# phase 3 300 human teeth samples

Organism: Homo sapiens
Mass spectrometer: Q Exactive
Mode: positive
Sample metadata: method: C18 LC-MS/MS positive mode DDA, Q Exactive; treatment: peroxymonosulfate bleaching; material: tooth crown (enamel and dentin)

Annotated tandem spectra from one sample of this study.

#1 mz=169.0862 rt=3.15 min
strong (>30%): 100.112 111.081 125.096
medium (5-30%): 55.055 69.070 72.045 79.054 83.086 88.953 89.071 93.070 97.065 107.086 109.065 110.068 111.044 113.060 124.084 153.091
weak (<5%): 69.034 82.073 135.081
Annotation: Composition C9H13O3+; not identified further.
Peak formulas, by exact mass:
55.055: C4H7+
69.034: C4H5O+
69.070: C5H9+
79.054: C6H7+
83.086: C6H11+
93.070: C7H9+
97.065: C6H9O+
107.086: C8H11+
109.065: C7H9O+
111.044: C6H7O2+
111.081: C7H11O+
113.060: C6H9O2+
125.096: C8H13O+

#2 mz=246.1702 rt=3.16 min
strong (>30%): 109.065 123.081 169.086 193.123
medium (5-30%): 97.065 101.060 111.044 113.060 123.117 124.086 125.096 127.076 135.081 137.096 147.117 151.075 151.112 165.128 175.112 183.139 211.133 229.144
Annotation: Composition C12H24NO4+; not identified further.
Peak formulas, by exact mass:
97.065: C6H9O+
101.060: C5H9O2+
109.065: C7H9O+
111.044: C6H7O2+
113.060: C6H9O2+
123.117: C9H15+
125.096: C8H13O+
127.076: C7H11O2+
135.081: C9H11O+
137.096: C9H13O+
147.117: C11H15+
151.075: C9H11O2+
151.112: C10H15O+
165.128: C11H17O+
169.086: C9H13O3+
175.112: C12H15O+
183.139: C11H19O2+
193.123: C12H17O2+
211.133: C12H19O3+
229.144: C12H21O4+

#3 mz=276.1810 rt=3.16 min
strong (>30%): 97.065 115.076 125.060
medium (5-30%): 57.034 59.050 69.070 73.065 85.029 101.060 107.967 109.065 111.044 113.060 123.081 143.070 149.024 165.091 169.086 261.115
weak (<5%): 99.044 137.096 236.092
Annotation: Likely formula C13H22O5 ([M+NH4]+, ion C13H26NO5+).
Peak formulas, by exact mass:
57.034: C3H5O+
59.050: C3H7O+
69.070: C5H9+
73.065: C4H9O+
85.029: C4H5O2+
97.065: C6H9O+
99.044: C5H7O2+
101.060: C5H9O2+
109.065: C7H9O+
111.044: C6H7O2+
113.060: C6H9O2+
115.076: C6H11O2+
125.060: C7H9O2+
137.096: C9H13O+
143.070: C7H11O3+
165.091: C10H13O2+

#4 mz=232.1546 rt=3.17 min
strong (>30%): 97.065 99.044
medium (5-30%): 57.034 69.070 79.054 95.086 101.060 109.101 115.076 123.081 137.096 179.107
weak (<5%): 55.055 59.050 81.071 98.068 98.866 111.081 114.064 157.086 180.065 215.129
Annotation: Composition C11H22NO4+; not identified further.
Peak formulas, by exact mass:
55.055: C4H7+
57.034: C3H5O+
59.050: C3H7O+
69.070: C5H9+
79.054: C6H7+
95.086: C7H11+
97.065: C6H9O+
99.044: C5H7O2+
101.060: C5H9O2+
109.101: C8H13+
115.076: C6H11O2+
137.096: C9H13O+
157.086: C8H13O3+
179.107: C11H15O2+
215.129: C11H19O4+

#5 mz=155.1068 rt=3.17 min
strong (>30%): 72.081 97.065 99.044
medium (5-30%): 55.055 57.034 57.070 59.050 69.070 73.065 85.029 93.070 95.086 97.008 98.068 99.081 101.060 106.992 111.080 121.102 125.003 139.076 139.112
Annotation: Likely formula C9H14O2 ([M+H]+, ion C9H15O2+).
Peak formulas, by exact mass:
55.055: C4H7+
57.034: C3H5O+
57.070: C4H9+
59.050: C3H7O+
69.070: C5H9+
73.065: C4H9O+
85.029: C4H5O2+
93.070: C7H9+
95.086: C7H11+
97.065: C6H9O+
99.044: C5H7O2+
99.081: C6H11O+
101.060: C5H9O2+
111.080: C7H11O+
139.076: C8H11O2+

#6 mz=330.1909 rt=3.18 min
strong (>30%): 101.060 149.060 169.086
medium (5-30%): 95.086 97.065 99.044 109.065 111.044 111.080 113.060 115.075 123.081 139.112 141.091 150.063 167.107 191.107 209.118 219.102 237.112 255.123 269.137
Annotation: Likely formula C16H24O6 ([M+NH4]+, ion C16H28NO6+). Likely class: Benzene and substituted derivatives.
Peak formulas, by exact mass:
95.086: C7H11+
97.065: C6H9O+
99.044: C5H7O2+
101.060: C5H9O2+
109.065: C7H9O+
111.044: C6H7O2+
111.080: C7H11O+
113.060: C6H9O2+
115.075: C6H11O2+
139.112: C9H15O+
141.091: C8H13O2+
149.060: C9H9O2+
167.107: C10H15O2+
169.086: C9H13O3+
209.118: C12H17O3+
219.102: C13H15O3+
237.112: C13H17O4+
255.123: C13H19O5+
Possible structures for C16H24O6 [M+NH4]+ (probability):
2-[2-[2-(2-methoxyethoxy)ethoxy]ethoxy]ethyl benzoate, COCCOCCOCCOCCOC(=O)c1ccccc1 0.47
not listed 0.53

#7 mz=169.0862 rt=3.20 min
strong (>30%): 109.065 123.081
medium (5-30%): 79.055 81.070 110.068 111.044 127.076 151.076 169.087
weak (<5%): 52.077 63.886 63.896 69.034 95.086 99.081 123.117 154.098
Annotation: Composition C9H13O3+; not identified further.
Peak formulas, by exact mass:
79.055: C6H7+
81.070: C6H9+
109.065: C7H9O+
111.044: C6H7O2+
127.076: C7H11O2+
151.076: C9H11O2+
169.087: precursor

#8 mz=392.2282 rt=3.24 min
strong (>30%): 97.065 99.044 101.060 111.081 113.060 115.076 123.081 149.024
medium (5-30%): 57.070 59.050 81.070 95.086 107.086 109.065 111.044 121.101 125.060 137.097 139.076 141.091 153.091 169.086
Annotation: Likely formula C18H30O8 ([M+NH4]+, ion C18H34NO8+).
Peak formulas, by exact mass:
57.070: C4H9+
59.050: C3H7O+
81.070: C6H9+
95.086: C7H11+
97.065: C6H9O+
99.044: C5H7O2+
101.060: C5H9O2+
107.086: C8H11+
109.065: C7H9O+
111.044: C6H7O2+
111.081: C7H11O+
113.060: C6H9O2+
115.076: C6H11O2+
121.101: C9H13+
125.060: C7H9O2+
137.097: C9H13O+
139.076: C8H11O2+
141.091: C8H13O2+
149.024: C8H5O3+
153.091: C9H13O2+
169.086: C9H13O3+

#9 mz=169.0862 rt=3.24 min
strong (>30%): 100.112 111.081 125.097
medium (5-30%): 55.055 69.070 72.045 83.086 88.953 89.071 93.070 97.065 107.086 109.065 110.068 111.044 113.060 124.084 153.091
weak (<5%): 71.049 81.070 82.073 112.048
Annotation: Composition C9H13O3+; not identified further.
Peak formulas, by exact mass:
55.055: C4H7+
69.070: C5H9+
71.049: C4H7O+
83.086: C6H11+
93.070: C7H9+
97.065: C6H9O+
107.086: C8H11+
109.065: C7H9O+
111.044: C6H7O2+
111.081: C7H11O+
113.060: C6H9O2+
125.097: C8H13O+

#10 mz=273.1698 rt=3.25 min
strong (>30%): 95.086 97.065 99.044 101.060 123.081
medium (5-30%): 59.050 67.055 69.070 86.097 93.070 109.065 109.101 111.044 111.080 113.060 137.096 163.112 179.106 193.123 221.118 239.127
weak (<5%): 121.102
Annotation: Composition C14H25O5+; not identified further.
Peak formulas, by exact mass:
59.050: C3H7O+
67.055: C5H7+
69.070: C5H9+
93.070: C7H9+
95.086: C7H11+
97.065: C6H9O+
99.044: C5H7O2+
101.060: C5H9O2+
109.065: C7H9O+
109.101: C8H13+
111.044: C6H7O2+
111.080: C7H11O+
113.060: C6H9O2+
121.102: C9H13+
137.096: C9H13O+
163.112: C11H15O+
193.123: C12H17O2+
221.118: C13H17O3+
239.127: C13H19O4+

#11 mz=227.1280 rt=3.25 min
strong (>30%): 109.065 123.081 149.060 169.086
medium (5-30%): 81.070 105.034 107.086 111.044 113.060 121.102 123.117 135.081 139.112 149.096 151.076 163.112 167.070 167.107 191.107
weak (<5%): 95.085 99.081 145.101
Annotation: Composition C12H19O4+; not identified further.
Peak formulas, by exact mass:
81.070: C6H9+
95.085: C7H11+
99.081: C6H11O+
105.034: C7H5O+
107.086: C8H11+
109.065: C7H9O+
111.044: C6H7O2+
113.060: C6H9O2+
121.102: C9H13+
123.117: C9H15+
135.081: C9H11O+
139.112: C9H15O+
145.101: C11H13+
149.060: C9H9O2+
149.096: C10H13O+
151.076: C9H11O2+
163.112: C11H15O+
167.070: C9H11O3+
167.107: C10H15O2+
169.086: C9H13O3+
191.107: C12H15O2+

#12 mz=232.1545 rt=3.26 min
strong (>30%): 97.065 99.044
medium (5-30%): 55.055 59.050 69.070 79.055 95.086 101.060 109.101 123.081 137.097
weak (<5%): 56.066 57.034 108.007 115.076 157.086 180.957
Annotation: Composition C11H22NO4+; not identified further.
Peak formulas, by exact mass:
55.055: C4H7+
59.050: C3H7O+
69.070: C5H9+
79.055: C6H7+
95.086: C7H11+
97.065: C6H9O+
99.044: C5H7O2+
101.060: C5H9O2+
109.101: C8H13+
115.076: C6H11O2+
137.097: C9H13O+
